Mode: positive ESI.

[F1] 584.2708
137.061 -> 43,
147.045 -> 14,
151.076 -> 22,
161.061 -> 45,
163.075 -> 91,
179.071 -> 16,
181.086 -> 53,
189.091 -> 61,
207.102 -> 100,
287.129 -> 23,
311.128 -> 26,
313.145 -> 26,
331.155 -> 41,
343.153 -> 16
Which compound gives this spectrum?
Likely formula C28H38O12 ([M+NH4]+, ion C28H42NO12+). It comes off at 2.9 min.
Peak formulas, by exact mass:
343.153 C20H23O5+
331.155 C19H23O5+
313.145 C19H21O4+
311.128 C19H19O4+
287.129 C17H19O4+
207.102 C12H15O3+
189.091 C12H13O2+
181.086 C10H13O3+
179.071 C10H11O3+
163.075 C10H11O2+
161.061 C10H9O2+
151.076 C9H11O2+
147.045 C9H7O2+
137.061 C8H9O2+

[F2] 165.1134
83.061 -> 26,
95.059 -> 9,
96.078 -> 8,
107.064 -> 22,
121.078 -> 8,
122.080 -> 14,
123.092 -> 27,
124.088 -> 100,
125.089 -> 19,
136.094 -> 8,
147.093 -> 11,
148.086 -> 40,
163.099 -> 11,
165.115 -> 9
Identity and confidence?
Ion formula C8H13N4+; adduct and structure open. Another ion of the same compound would help confirm this. It comes off at 13.1 min.
Peak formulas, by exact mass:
165.115 C8H13N4+ (precursor)
148.086 C8H10N3+ loss of NH3
124.088 C6H10N3+ loss of C2H3N
123.092 C7H11N2+ loss of CH2N2
83.061 C4H7N2+ loss of C4H6N2

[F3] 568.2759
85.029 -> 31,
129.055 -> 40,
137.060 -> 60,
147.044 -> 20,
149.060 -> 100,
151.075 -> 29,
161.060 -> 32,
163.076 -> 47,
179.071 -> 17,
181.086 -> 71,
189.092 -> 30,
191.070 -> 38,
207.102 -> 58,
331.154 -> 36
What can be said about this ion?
Likely formula C28H38O11 ([M+NH4]+, ion C28H42NO11+). It comes off at 3.8 min.
Peak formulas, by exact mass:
331.154 C19H23O5+
207.102 C12H15O3+
191.070 C11H11O3+
189.092 C12H13O2+
181.086 C10H13O3+
179.071 C10H11O3+
163.076 C10H11O2+
161.060 C10H9O2+
151.075 C9H11O2+
149.060 C9H9O2+
147.044 C9H7O2+
137.060 C8H9O2+
129.055 C6H9O3+
85.029 C4H5O2+

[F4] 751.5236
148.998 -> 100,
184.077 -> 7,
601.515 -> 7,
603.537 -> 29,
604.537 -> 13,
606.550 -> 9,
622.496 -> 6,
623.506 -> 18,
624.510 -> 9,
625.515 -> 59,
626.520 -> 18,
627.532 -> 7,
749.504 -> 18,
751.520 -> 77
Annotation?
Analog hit: PG 36:2 | [M+Na]+ | delta -46.0055 | -CH2O2. That gives C41H77O8P ([M+Na]+). The formula is firmer than the structure. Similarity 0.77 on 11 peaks. It comes off at 9.4 min.
Peak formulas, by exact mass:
751.520 C41H77NaO8P+ (precursor)
148.998 C2H7NaO4P+

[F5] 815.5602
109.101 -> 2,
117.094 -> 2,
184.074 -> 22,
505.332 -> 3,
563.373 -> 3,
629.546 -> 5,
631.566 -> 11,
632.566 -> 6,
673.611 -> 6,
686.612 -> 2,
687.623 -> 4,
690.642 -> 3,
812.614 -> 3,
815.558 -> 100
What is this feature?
Not annotated. It comes off at 10.4 min.

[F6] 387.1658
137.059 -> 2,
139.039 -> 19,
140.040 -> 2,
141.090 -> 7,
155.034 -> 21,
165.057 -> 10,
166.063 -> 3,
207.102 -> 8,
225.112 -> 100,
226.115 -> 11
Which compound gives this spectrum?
Likely formula C18H26O9 ([M+H]+, ion C18H27O9+). Class: Organooxygen compounds. It comes off at 5.1 min.
Peak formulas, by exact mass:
225.112 C12H17O4+
207.102 C12H15O3+
155.034 C7H7O4+
139.039 C7H7O3+

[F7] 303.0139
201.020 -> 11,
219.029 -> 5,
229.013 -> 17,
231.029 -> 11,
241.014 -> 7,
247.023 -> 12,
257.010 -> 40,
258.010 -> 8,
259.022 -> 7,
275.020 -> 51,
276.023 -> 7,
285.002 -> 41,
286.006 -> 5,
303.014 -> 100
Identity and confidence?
[M+H]+, C14H6O8, O=c1oc2c(O)c(O)cc3c(=O)oc4c(O)c(O)cc1c4c23, Ellagic acid [level 2]. Compound class: Tannins. It comes off at 3.7 min.
Peak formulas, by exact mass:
303.014 C14H7O8+ (precursor)
275.020 C13H7O7+ loss of CO
247.023 C12H7O6+ loss of C2O2
231.029 C12H7O5+ loss of C2O3
219.029 C11H7O5+ loss of C3O3

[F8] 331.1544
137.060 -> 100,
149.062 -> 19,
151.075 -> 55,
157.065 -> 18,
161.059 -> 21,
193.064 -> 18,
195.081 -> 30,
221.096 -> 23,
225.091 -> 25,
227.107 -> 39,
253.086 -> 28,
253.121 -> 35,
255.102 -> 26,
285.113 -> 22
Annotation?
Ion formula C19H23O5+; adduct and structure open. It comes off at 4.4 min.
Peak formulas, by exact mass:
285.113 C17H17O4+ loss of C2H6O
255.102 C16H15O3+ loss of C3H8O2
253.086 C16H13O3+ loss of C3H10O2
227.107 C15H15O2+
225.091 C15H13O2+
221.096 C16H13O+
195.081 C14H11O+
161.059 C10H9O2+
157.065 C11H9O+
151.075 C9H11O2+
137.060 C8H9O2+

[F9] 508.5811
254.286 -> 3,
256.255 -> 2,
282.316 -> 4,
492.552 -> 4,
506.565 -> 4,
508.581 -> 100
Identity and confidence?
Ion formula C35H74N+; adduct and structure open. It comes off at 12.3 min.
Peak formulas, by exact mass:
508.581 C35H74N+ (precursor)
492.552 C34H70N+ loss of CH4
282.316 C19H40N+
254.286 C17H36N+
Structure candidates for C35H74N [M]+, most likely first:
hexadecyl-dioctyl-propylazanium, CCCCCCCCCCCCCCCC[N+](CCC)(CCCCCCCC)CCCCCCCC, p=0.07
trioctyl(undecyl)azanium, CCCCCCCCCCC[N+](CCCCCCCC)(CCCCCCCC)CCCCCCCC, p=0.03
tri(nonyl)-octylazanium, CCCCCCCCC[N+](CCCCCCCC)(CCCCCCCCC)CCCCCCCCC, p=0.03
something else, p=0.87

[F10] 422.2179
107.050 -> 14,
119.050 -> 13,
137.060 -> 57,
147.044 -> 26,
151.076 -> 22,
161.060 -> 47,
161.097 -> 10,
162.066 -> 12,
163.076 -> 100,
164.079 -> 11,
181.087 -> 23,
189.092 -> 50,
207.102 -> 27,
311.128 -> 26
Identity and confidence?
Likely formula C22H28O7 ([M+NH4]+, ion C22H32NO7+). It comes off at 3.5 min.
Peak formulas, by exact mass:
311.128 C19H19O4+
207.102 C12H15O3+
189.092 C12H13O2+
181.087 C10H13O3+
163.076 C10H11O2+
161.097 C11H13O+
161.060 C10H9O2+
151.076 C9H11O2+
147.044 C9H7O2+
137.060 C8H9O2+
119.050 C8H7O+
107.050 C7H7O+

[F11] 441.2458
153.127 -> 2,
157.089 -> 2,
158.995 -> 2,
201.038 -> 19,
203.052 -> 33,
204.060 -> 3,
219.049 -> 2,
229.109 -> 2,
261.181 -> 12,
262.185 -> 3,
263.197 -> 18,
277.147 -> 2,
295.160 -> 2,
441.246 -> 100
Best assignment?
Likely formula C21H38O8 ([M+Na]+, ion C21H38NaO8+). It comes off at 4.2 min.
Peak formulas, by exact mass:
441.246 C21H38NaO8+ (precursor)
263.197 C15H28NaO2+
261.181 C15H26NaO2+
229.109 C11H17O5+
219.049 C8H11O7+
203.052 C6H12NaO6+
201.038 C6H10NaO6+

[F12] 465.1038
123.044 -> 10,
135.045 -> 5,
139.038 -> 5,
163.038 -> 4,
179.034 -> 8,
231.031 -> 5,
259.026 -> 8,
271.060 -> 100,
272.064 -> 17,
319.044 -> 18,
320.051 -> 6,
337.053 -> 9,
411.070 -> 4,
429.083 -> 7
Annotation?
Ion formula C21H21O12+; adduct and structure open. It comes off at 1.9 min.
Peak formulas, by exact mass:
429.083 C21H17O10+ loss of 2 H2O
411.070 C21H15O9+ loss of 3 H2O
319.044 C15H11O8+
271.060 C15H11O5+
259.026 C13H7O6+
179.034 C9H7O4+
163.038 C9H7O3+
139.038 C7H7O3+
135.045 C8H7O2+
123.044 C7H7O2+

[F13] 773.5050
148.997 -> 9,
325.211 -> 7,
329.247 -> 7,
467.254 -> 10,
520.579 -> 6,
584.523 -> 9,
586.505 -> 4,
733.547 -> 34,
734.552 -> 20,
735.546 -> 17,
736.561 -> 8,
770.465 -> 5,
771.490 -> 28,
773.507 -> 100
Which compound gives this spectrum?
Unassigned. It comes off at 12.5 min.

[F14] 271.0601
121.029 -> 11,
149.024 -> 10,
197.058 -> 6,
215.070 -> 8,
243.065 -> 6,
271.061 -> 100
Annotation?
Ion formula C15H11O5+; adduct and structure open. It comes off at 3.1 min.
Peak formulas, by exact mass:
271.061 C15H11O5+ (precursor)
243.065 C14H11O4+ loss of CO
215.070 C13H11O3+ loss of C2O2
149.024 C8H5O3+
121.029 C7H5O2+

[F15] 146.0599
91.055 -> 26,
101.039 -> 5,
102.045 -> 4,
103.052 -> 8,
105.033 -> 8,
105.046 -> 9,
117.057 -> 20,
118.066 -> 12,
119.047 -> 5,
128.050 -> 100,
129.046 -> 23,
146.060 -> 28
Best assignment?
Ion formula C9H8NO+; adduct and structure open. Class: Isoquinolines and derivatives. It comes off at 0.6 min.
Peak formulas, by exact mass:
146.060 C9H8NO+ (precursor)
128.050 C9H6N+ loss of H2O
118.066 C8H8N+ loss of CO
117.057 C8H7N+•
105.033 C7H5O+ loss of C2H3N
101.039 C8H5+ loss of CH3NO
91.055 C7H7+ loss of C2HNO

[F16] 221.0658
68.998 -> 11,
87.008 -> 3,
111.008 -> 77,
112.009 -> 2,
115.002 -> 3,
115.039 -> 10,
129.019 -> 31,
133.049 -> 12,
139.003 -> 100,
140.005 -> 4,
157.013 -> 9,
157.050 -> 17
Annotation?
Likely formula C8H12O7 ([M+H]+, ion C8H13O7+). Class: Carboxylic acids and derivatives. It comes off at 0.9 min.
Peak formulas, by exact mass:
157.050 C7H9O4+ loss of CH2O2 + H2O
157.013 C6H5O5+ loss of C2H8O2
133.049 C5H9O4+ loss of C3H4O3
129.019 C5H5O4+ loss of C3H8O3
115.039 C5H7O3+
111.008 C5H3O3+
68.998 C3HO2+
Structure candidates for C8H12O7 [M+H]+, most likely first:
2-(2-ethoxy-2-oxoethyl)-2-hydroxybutanedioic acid, CCOC(=O)CC(O)(CC(=O)O)C(=O)O, p=0.40
Citronensauredimethylester, COC(=O)CC(O)(CC(=O)OC)C(=O)O, p=0.04
3-ethoxycarbonyl-3-hydroxypentanedioic acid, CCOC(=O)C(O)(CC(=O)O)CC(=O)O, p=0.03
something else, p=0.53

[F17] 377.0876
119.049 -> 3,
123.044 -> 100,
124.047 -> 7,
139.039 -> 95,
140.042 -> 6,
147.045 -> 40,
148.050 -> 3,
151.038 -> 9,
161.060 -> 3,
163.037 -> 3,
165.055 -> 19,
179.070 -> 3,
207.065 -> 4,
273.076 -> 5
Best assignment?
Likely formula C18H16O9 ([M+H]+, ion C18H17O9+). It comes off at 3.6 min.
Peak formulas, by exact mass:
273.076 C15H13O5+
165.055 C9H9O3+
151.038 C8H7O3+
147.045 C9H7O2+
139.039 C7H7O3+
123.044 C7H7O2+
Structure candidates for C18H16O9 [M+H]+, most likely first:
O=C(O)CC(=O)OC1Cc2c(O)cc(O)cc2OC1c1ccc(O)c(O)c1 (in silico), p=0.18
something else, p=0.82

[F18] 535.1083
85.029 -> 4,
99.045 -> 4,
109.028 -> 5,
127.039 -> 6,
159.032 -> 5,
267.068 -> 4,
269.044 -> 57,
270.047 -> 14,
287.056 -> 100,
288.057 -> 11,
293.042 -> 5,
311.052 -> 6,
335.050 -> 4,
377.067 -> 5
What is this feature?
Likely formula C24H22O14 ([M+H]+, ion C24H23O14+). It comes off at 4.1 min.
Peak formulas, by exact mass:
377.067 C21H13O7+
287.056 C15H11O6+
269.044 C15H9O5+
127.039 C6H7O3+
109.028 C6H5O2+
85.029 C4H5O2+

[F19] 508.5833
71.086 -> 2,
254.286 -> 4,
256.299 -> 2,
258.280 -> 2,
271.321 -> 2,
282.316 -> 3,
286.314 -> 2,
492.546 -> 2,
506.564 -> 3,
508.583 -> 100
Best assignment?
Ion formula C35H74N+; adduct and structure open. Class: Organonitrogen compounds. It comes off at 10.3 min.
Peak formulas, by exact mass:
508.583 C35H74N+ (precursor)
282.316 C19H40N+
256.299 C17H38N+
254.286 C17H36N+
71.086 C5H11+
Structure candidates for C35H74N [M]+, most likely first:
dimethyl-octadecyl-pentadecylazanium, CCCCCCCCCCCCCCCCCC[N+](C)(C)CCCCCCCCCCCCCCC, p=0.09
heptadecyl-hexadecyl-dimethylazanium, CCCCCCCCCCCCCCCCC[N+](C)(C)CCCCCCCCCCCCCCCC, p=0.04
something else, p=0.87

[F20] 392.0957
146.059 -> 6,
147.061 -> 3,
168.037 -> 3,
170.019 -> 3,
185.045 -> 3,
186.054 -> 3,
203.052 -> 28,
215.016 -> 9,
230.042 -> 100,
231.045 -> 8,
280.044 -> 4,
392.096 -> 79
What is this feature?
Likely formula C16H19NO9 ([M+Na]+, ion C16H19NNaO9+). It comes off at 0.6 min.
Peak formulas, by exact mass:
392.096 C16H19NNaO9+ (precursor)
230.042 C10H9NNaO4+
215.016 C6H8NaO7+
203.052 C6H12NaO6+
146.059 C9H8NO+
Structure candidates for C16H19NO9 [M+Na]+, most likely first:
O=C(O)CC1(OC2OC(CO)C(O)C(O)C2O)C(=O)Nc2ccccc21, p=0.16
something else, p=0.84

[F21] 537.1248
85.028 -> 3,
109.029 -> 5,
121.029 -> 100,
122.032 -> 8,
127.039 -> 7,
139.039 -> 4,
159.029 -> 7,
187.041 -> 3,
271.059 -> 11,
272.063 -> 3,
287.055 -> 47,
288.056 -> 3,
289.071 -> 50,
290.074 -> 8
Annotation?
Ion formula C24H25O14+; adduct and structure open. It comes off at 3.5 min.
Peak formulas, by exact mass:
289.071 C15H13O6+
287.055 C15H11O6+
271.059 C15H11O5+
159.029 C6H7O5+
127.039 C6H7O3+
121.029 C7H5O2+
109.029 C6H5O2+

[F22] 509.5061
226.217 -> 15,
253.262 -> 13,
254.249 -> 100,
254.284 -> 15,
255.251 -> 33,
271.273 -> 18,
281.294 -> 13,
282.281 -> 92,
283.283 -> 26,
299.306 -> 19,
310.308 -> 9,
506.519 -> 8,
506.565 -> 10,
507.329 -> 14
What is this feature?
Likely formula C32H64N2O2 ([M+H]+, ion C32H65N2O2+). It comes off at 11.2 min.
Peak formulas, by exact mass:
299.306 C18H39N2O+
282.281 C18H36NO+
281.294 C18H37N2+
254.284 C17H36N+
254.249 C16H32NO+
226.217 C14H28NO+
Structure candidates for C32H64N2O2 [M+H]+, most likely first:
N-[2-(tetradecanoylamino)ethyl]hexadecanamide, CCCCCCCCCCCCCCCC(=O)NCCNC(=O)CCCCCCCCCCCCC, p=0.50
something else, p=0.50

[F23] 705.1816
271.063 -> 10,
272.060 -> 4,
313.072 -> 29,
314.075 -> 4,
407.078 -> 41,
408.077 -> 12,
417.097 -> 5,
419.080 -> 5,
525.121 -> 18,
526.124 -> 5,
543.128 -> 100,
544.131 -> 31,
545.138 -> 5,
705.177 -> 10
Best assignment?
Ion formula C36H33O15+; adduct and structure open. It comes off at 3.1 min.
Peak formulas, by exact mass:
705.177 C36H33O15+ (precursor)
543.128 C30H23O10+
525.121 C30H21O9+
419.080 C16H19O13+
417.097 C24H17O7+
407.078 C22H15O8+
313.072 C17H13O6+
Structure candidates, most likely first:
OCC1OC(Oc2cc3c(O)cc(O)c(C4c5c(O)cc(O)cc5OC(c5ccc(O)cc5)C4O)c3[o+]c2-c2ccc(O)cc2)C(O)C(O)C1O as [M]+, p=0.30
Diinsinin, O=C1CC(c2ccc(O)cc2)Oc2c1c(O)cc1c2C2CC(c3ccc(O)c(O)c3)(Oc3cc(OC4OC(CO)C(O)C(O)C4O)cc(O)c32)O1 as [M+H]+, p=0.03
something else, p=0.67

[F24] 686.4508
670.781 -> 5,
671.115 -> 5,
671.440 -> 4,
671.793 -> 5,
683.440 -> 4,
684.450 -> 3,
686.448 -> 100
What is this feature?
Unknown. It comes off at 11.9 min.

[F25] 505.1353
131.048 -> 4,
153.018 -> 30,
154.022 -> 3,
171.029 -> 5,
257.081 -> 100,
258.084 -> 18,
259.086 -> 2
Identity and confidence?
Ion formula C24H25O12+; adduct and structure open. Class: Flavonoids. It comes off at 4.9 min.
Peak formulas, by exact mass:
257.081 C15H13O4+
171.029 C7H7O5+
153.018 C7H5O4+

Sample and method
Source given for the study: food metagenome
Instrument: maXis
Study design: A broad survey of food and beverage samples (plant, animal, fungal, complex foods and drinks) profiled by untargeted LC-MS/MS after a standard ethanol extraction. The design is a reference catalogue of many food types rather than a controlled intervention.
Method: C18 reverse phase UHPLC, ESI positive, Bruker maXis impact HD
Material: Strawberries_raw
Setting: solid material, frozen
Food category: food_source_plant
Extract: ethanol-water (19:1)
Data set: GFOP - Food - Beverage - Data set 1
Accession: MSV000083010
